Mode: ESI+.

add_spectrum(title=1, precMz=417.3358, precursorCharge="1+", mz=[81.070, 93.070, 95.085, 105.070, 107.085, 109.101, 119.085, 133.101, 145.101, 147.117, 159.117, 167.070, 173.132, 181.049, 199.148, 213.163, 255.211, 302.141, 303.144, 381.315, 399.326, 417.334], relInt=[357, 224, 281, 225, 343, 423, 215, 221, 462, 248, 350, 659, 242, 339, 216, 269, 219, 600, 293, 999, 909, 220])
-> Ion formula C27H45O3+; adduct and structure open. Likely class: Steroids and steroid derivatives. Eluted at 4.4 min.

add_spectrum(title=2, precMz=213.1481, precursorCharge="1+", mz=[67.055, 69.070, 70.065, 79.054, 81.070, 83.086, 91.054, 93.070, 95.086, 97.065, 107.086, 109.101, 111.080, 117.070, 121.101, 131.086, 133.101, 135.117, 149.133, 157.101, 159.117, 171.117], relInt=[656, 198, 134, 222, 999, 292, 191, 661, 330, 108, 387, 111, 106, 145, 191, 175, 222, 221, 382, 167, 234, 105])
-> The ion is best explained as C12H21O3+. Eluted at 4.4 min.

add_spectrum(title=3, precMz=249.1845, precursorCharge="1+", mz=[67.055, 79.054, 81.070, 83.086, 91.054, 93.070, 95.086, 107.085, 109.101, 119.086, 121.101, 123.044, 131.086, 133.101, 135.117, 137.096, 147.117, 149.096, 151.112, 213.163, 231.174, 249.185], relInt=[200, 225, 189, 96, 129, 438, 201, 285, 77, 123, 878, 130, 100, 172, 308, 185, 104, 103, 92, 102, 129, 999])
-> Ion formula C16H25O2+; adduct and structure open. Eluted at 4.4 min.

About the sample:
Source: Homo sapiens
Mass spectrometer: Q Exactive
Preparation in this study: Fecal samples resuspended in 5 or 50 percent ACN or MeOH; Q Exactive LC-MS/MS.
Run details: extract: 50% methanol; material: feces
Study: Fecal characterization test dataset
Tags: feces
